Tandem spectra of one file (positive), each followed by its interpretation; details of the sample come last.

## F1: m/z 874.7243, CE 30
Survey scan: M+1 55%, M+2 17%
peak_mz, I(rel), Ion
86.097, 8, C5H12N+
125.000, 3, 
184.073, 100, C5H15NO4P+
-> Ion C50H101NO8P+, likely [M+H]+ of C50H100NO8P; structure open. Likely class: Glycerophospholipids. Confidence 1.00. RT = 200 s

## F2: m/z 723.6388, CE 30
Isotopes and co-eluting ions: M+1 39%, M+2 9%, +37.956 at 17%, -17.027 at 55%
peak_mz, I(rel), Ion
59.061, 100, C2H7N2+
60.065, 6, 
60.082, 12, C3H10N+
88.113, 3, 
102.128, 5, C6H16N+
495.266, 4, 
-> The ion is C47H83N2O3+. Another ion of the same compound would help confirm this. Confidence 0.93. RT = 201 s

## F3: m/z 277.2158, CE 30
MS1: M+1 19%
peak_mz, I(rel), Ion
67.055, 17, C5H7+
69.071, 14, C5H9+
71.086, 16, C5H11+
79.055, 16, C6H7+ (loss of C12H22O2)
81.071, 28, C6H9+ (loss of C12H20O2)
93.071, 38, C7H9+ (loss of C11H20O2)
95.086, 17, C7H11+ (loss of C11H18O2)
99.081, 13, C6H11O+ (loss of C12H18O)
107.086, 29, C8H11+ (loss of C10H18O2)
109.102, 13, C8H13+ (loss of C10H16O2)
121.102, 28, C9H13+ (loss of C9H16O2)
133.102, 10, C10H13+ (loss of C8H16O2)
135.117, 35, C10H15+ (loss of C8H14O2)
149.133, 16, C11H17+ (loss of C7H12O2)
151.112, 21, C10H15O+ (loss of C8H14O)
161.133, 10, C12H17+ (loss of C6H12O2)
179.143, 16, C12H19O+ (loss of C6H10O)
277.216, 100, C18H29O2+ precursor
-> The ion is C18H29O2+. Confidence 1.00. RT = 202 s

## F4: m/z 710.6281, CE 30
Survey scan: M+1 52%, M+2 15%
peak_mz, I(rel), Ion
57.071, 41, C4H9+
69.071, 13, C5H9+
71.086, 56, C5H11+
81.071, 35, C6H9+
83.086, 14, C6H11+
85.102, 21, C6H13+
88.113, 12, 
95.086, 48, C7H11+
97.102, 13, C7H13+
99.081, 17, C6H11O+
109.102, 26, C8H13+
155.144, 11, C10H19O+
411.348, 100, C25H47O4+
437.363, 39, C27H49O4+
439.379, 18, C27H51O4+
465.394, 26, C29H53O4+
493.424, 23, 
521.453, 29, 
-> The ion is C43H84NO6+. Confidence 0.98. RT = 202 s

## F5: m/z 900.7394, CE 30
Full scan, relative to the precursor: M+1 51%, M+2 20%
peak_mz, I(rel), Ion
86.097, 9, C5H12N+
125.000, 4, C2H6O4P+
184.073, 100, C5H15NO4P+
297.222, 2, 
432.873, 2, 
462.777, 2, 
736.704, 2, 
847.923, 2, 
883.786, 3, 
-> phosphatidylcholine; PC 44:1; C52H102NO8P; [M+H]+. Only the total of carbons and double bonds is known. RT = 202 s

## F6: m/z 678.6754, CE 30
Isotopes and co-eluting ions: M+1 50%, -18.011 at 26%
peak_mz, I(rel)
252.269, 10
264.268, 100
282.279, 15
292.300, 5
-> ceramide; Cer 18:1;O2/26:0; C44H87NO3; [M+H]+. Double-bond positions are not determined. RT = 203 s

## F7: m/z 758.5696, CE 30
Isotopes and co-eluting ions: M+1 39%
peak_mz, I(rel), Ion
86.097, 5, C5H12N+
184.073, 100, C5H15NO4P+
615.983, 3, 
665.623, 3, 
-> [M+H]+ of PC 34:2, C42H80NO8P. Confidence 0.92. RT = 206 s

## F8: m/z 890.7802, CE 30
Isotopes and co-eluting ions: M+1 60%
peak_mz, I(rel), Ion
67.055, 35, C5H7+
69.071, 35, C5H9+
71.086, 31, C5H11+
81.071, 55, C6H9+
83.086, 44, C6H11+
85.102, 21, C6H13+
93.070, 23, C7H9+
95.086, 63, C7H11+
97.102, 20, C7H13+
107.086, 21, C8H11+
109.102, 47, C8H13+
121.102, 36, C9H13+
123.117, 24, C9H15+
135.117, 22, C10H15+
279.231, 23, 
577.520, 100, C37H69O4+
591.496, 55, 
617.514, 84, 
-> Ion C55H104NO7+, likely [M+NH4]+ of C55H100O7; structure open. Confidence 0.94. RT = 208 s

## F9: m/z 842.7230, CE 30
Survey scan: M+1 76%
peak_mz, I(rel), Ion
67.055, 67, C5H7+
69.071, 41, C5H9+
71.086, 44, C5H11+
79.055, 32, C6H7+
81.071, 81, C6H9+
83.086, 29, C6H11+
85.102, 28, C6H13+
93.071, 48, C7H9+
95.086, 100, C7H11+
109.102, 48, C8H13+
121.101, 40, C9H13+
135.117, 33, C10H15+
184.073, 36, 
261.221, 24, 
521.456, 31, 
545.455, 61, 
547.470, 41, 
597.485, 32, 
-> Level 3: TG 50:5 | C53H92O6 | [M+NH4]+. RT = 208 s

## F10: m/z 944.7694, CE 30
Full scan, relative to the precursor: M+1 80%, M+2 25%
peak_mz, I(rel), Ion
67.055, 51, C5H7+
79.055, 36, C6H7+
81.071, 45, C6H9+
91.055, 64, C7H7+
93.070, 62, C7H9+
95.086, 100, C7H11+
107.086, 51, C8H11+
119.086, 38, C9H11+
121.102, 37, C9H13+
131.086, 41, C10H11+
145.101, 36, C11H13+
180.204, 35, 
203.180, 62, C15H23+
337.274, 41, C21H37O3+
415.864, 37, 
736.809, 44, 
-> Ion C61H102NO6+, likely [M+NH4]+ of C61H98O6; structure open. Likely class: Glycerolipids. Confidence 1.00. RT = 210 s

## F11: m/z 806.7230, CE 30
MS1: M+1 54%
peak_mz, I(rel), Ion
57.071, 57, C4H9+
67.055, 42, C5H7+
69.071, 47, C5H9+
71.086, 73, C5H11+
81.071, 83, C6H9+
83.086, 31, C6H11+
85.102, 31, C6H13+
95.086, 100, C7H11+
97.101, 26, C7H13+
109.102, 58, C8H13+
123.117, 26, C9H15+
135.117, 27, C10H15+
507.440, 44, 
509.457, 90, C32H61O4+
533.454, 20, 
535.472, 36, 
547.472, 50, 
561.486, 41, 
-> Level 3: TG 47:2 | C50H92O6 | [M+NH4]+. RT = 211 s

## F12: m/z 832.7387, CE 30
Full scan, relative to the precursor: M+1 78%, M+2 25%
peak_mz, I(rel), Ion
67.055, 41, C5H7+
69.071, 23, C5H9+
71.086, 35, C5H11+
81.071, 65, C6H9+
83.086, 30, C6H11+
85.102, 22, C6H13+
95.086, 100, C7H11+
97.102, 23, C7H13+
109.102, 43, C8H13+
121.101, 32, C9H13+
123.117, 30, C9H15+
533.455, 21, 
535.475, 67, C34H63O4+
559.469, 20, 
561.487, 34, 
573.489, 31, C37H65O4+
575.503, 20, 
601.519, 21, C39H69O4+
-> Lipid: TG 49:3 (C52H94O6, [M+NH4]+). RT = 211 s

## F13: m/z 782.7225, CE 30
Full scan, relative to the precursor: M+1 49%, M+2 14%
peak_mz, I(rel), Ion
57.071, 96, C4H9+
67.055, 22, C5H7+
69.071, 27, C5H9+
71.087, 92, C5H11+
81.071, 50, C6H9+
83.086, 34, C6H11+
85.102, 52, C6H13+
95.086, 87, C7H11+
97.102, 31, C7H13+
109.102, 57, C8H13+
123.117, 38, C9H15+
184.073, 50, 
211.205, 21, 
495.442, 14, C31H59O4+
509.457, 100, C32H61O4+
523.473, 92, C33H63O4+
537.487, 76, 
551.495, 13, 
-> Level 3: TG 45:0 | C48H92O6 | [M+NH4]+. RT = 212 s

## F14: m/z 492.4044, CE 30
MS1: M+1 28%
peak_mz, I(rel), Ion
60.082, 4, C3H10N+
74.097, 2, 
88.113, 5, C5H14N+
102.128, 100, C6H16N+
279.861, 2, 
469.546, 3, 
-> Ion formula probably C30H54NO4+. Confidence 0.65. RT = 213 s

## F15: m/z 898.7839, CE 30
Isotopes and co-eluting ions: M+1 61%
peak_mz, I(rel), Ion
67.055, 44, C5H7+
69.071, 29, C5H9+
79.055, 14, C6H7+
81.071, 71, C6H9+
83.086, 28, C6H11+
93.071, 23, C7H9+
95.086, 66, C7H11+
97.102, 20, C7H13+
107.086, 16, C8H11+
109.102, 34, C8H13+
121.102, 27, C9H13+
123.117, 21, C9H15+
133.101, 11, C10H13+
135.117, 21, C10H15+
149.133, 12, C11H17+
263.237, 13, 
599.503, 63, 
601.519, 100, 
-> Lipid: TG 54:5 (C57H100O6, [M+NH4]+). RT = 213 s

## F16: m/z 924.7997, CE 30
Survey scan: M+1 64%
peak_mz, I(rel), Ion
67.055, 59, C5H7+
69.071, 43, C5H9+
81.071, 73, C6H9+
83.086, 43, C6H11+
91.055, 42, C7H7+
93.071, 42, C7H9+
95.086, 100, C7H11+
97.102, 32, C7H13+
105.070, 35, C8H9+
107.086, 32, C8H11+
109.102, 45, C8H13+
119.086, 34, C9H11+
121.102, 47, C9H13+
133.101, 37, C10H13+
203.180, 34, C15H23+
577.519, 37, C37H69O4+
603.534, 77, 
625.518, 41, 
-> Level 3: TG 56:6 | C59H102O6 | [M+NH4]+. RT = 214 s

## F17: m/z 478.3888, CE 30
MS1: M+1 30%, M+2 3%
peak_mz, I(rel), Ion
60.082, 2, 
88.113, 100, C5H14N+
102.129, 12, C6H16N+
-> Ion formula probably C29H52NO4+. Likely class: Steroids and steroid derivatives. Confidence 0.82. RT = 215 s

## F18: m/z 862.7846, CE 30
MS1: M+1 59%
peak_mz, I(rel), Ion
67.055, 20, C5H7+
69.071, 31, C5H9+
71.086, 30, C5H11+
81.071, 39, C6H9+
83.086, 38, C6H11+
85.102, 21, C6H13+
95.086, 57, C7H11+
97.102, 26, C7H13+
109.102, 30, C8H13+
121.102, 15, C9H13+
123.117, 14, C9H15+
135.117, 21, C10H15+
563.503, 100, 
565.517, 23, 
575.505, 17, C37H67O4+
577.520, 27, C37H69O4+
589.519, 43, 
603.535, 40, 
-> Lipid: TG 51:2 (C54H100O6, [M+NH4]+). Sum composition; the individual chains are not resolved. RT = 216 s

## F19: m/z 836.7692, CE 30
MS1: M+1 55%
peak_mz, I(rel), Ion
67.055, 21, C5H7+
69.071, 27, C5H9+
71.086, 51, C5H11+
81.071, 41, C6H9+
83.086, 29, C6H11+
85.102, 39, C6H13+
95.086, 58, C7H11+
97.102, 29, C7H13+
109.102, 34, C8H13+
111.117, 14, C8H15+
121.101, 13, C9H13+
123.117, 22, C9H15+
135.117, 13, C10H15+
239.237, 15, C16H31O+
265.252, 13, 
537.488, 95, C34H65O4+
563.503, 100, 
577.519, 77, 
-> Lipid: TG 49:1 (C52H98O6, [M+NH4]+). Only the total of carbons and double bonds is known. RT = 216 s

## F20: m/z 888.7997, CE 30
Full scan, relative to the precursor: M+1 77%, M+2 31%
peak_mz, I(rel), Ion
67.055, 38, C5H7+
69.071, 27, C5H9+
71.086, 25, C5H11+
81.071, 59, C6H9+
83.086, 46, C6H11+
85.102, 18, C6H13+
95.086, 88, C7H11+
97.102, 29, C7H13+
109.102, 35, C8H13+
121.101, 27, C9H13+
123.117, 24, C9H15+
135.117, 21, C10H15+
137.133, 16, C10H17+
149.133, 13, C11H17+
589.519, 100, 
591.534, 64, 
601.520, 47, C39H69O4+
603.533, 16, 
-> triacylglycerol; TG 53:3; C56H102O6; [M+NH4]+. Sum composition; the individual chains are not resolved. RT = 216 s

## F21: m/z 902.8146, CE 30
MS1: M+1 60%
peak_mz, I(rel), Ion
67.055, 21, C5H7+
69.071, 25, C5H9+
71.086, 11, C5H11+
81.071, 34, C6H9+
83.086, 27, C6H11+
93.071, 9, C7H9+
95.086, 39, C7H11+
97.102, 20, C7H13+
109.102, 20, C8H13+
111.117, 11, C8H15+
121.102, 17, C9H13+
123.117, 10, C9H15+
135.117, 16, C10H15+
149.133, 8, C11H17+
265.253, 16, 
601.519, 15, 
603.535, 100, 
605.549, 17, 
-> Lipid: TG 54:3 (C57H104O6, [M+NH4]+). RT = 217 s

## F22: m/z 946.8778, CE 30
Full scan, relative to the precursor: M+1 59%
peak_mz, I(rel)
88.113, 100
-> The ion is C60H116NO6+. Likely class: Glycerolipids. Confidence 0.92. RT = 217 s

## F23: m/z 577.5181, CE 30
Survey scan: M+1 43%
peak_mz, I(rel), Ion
55.055, 20, C4H7+
57.071, 80, C4H9+
67.055, 43, C5H7+
69.071, 62, C5H9+
71.086, 69, C5H11+
81.071, 61, C6H9+
83.086, 63, C6H11+
85.102, 41, C6H13+
95.086, 96, C7H11+
97.102, 43, C7H13+
109.102, 55, C8H13+
111.117, 14, C8H15+
121.101, 31, C9H13+
123.117, 24, C9H15+
135.117, 22, C10H15+
239.237, 18, C16H31O+
265.253, 17, C18H33O+
577.519, 100, C37H69O4+ precursor
-> The ion is C37H69O4+. Confidence 1.00. RT = 217 s

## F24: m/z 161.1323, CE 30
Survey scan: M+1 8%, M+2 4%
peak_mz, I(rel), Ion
54.068, 4, 
81.071, 11, C6H9+ (loss of C6H8)
93.071, 6, C7H9+ (loss of C5H8)
105.070, 26, C8H9+ (loss of C4H8)
107.086, 5, C8H11+ (loss of C4H6)
113.024, 13, 
119.086, 32, C9H11+ (loss of C3H6)
133.101, 14, C10H13+ (loss of C2H4)
147.880, 5, 
159.121, 6, 
161.133, 100, C12H17+ precursor
-> The ion is C12H17+. Confidence 1.00. RT = 218 s

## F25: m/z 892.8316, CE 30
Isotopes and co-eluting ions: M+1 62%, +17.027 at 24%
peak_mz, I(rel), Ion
71.086, 59, C5H11+
83.086, 100, C6H11+
86.867, 27, 
95.086, 84, C7H11+
97.101, 48, C7H13+
109.102, 35, C8H13+
174.012, 38, 
564.165, 41, 
591.530, 80, 
593.543, 62, 
605.549, 86, 
619.570, 35, C40H75O4+
638.815, 36, 
759.522, 35, 
-> The ion is C56H110NO6+. Confidence 1.00. RT = 221 s

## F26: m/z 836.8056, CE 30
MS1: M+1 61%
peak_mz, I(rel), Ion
69.071, 41, C5H9+
71.086, 100, C5H11+
79.050, 17, 
81.071, 21, C6H9+
83.086, 37, C6H11+
85.102, 82, C6H13+
95.087, 22, C7H11+
97.102, 37, C7H13+
111.117, 21, C8H15+
120.159, 16, 
130.056, 18, 
149.115, 18, 
160.939, 18, 
199.957, 18, 
537.528, 26, C35H69O3+
563.539, 47, 
646.730, 23, 
-> Ion C53H106NO5+, likely [M+NH4]+ of C53H102O5; structure open. Confidence 0.94. RT = 221 s

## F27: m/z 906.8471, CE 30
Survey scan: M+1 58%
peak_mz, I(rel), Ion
67.055, 11, C5H7+
69.071, 17, C5H9+
71.087, 30, C5H11+
81.071, 27, C6H9+
83.086, 23, C6H11+
85.102, 17, C6H13+
95.086, 43, C7H11+
97.102, 24, C7H13+
109.102, 23, C8H13+
111.118, 9, C8H15+
121.102, 11, C9H13+
135.116, 10, 
265.253, 8, 
267.269, 8, C18H35O+
577.515, 11, 
605.551, 100, C39H73O4+
607.566, 59, 
633.579, 14, 
-> Level 3: TG 54:1 | C57H108O6 | [M+NH4]+. Sum composition; the individual chains are not resolved. RT = 222 s

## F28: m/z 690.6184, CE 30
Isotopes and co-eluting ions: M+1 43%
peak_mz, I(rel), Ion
60.950, 27, 
95.086, 31, C7H11+
135.118, 42, C10H15+
147.116, 40, 
369.352, 100, 
398.838, 29, 
517.088, 40, 
569.901, 37, 
-> Lipid: CE 20:4 (C47H76O2, [M+NH4]+). RT = 224 s

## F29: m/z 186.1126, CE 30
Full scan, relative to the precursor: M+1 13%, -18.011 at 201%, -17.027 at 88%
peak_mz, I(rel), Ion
67.009, 28, 
70.910, 26, 
80.884, 29, 
86.061, 32, C4H8NO+ (loss of C5H8O2)
97.898, 29, 
123.081, 48, C8H11O+ (loss of CH5NO2)
126.092, 53, C7H12NO+ (loss of C2H4O2)
168.102, 100, C9H14NO2+ (loss of H2O)
-> The ion is C9H16NO3+. Confidence 1.00. RT = 226 s.
Candidates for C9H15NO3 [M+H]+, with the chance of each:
  Ecgonine, CN1C2CCC1C(C(=O)O)C(O)C2 0.30
  not listed 0.70

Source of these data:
Sample origin: Homo sapiens
MS platform: Thermo Q Exactive Orbitrap
Material: whole blood
Extract: methanol
Clinical group: healthy control
Method: reversed-phase C18, positive mode
Sample metadata: disease state: Healthy control; sample source: Whole blood
Project: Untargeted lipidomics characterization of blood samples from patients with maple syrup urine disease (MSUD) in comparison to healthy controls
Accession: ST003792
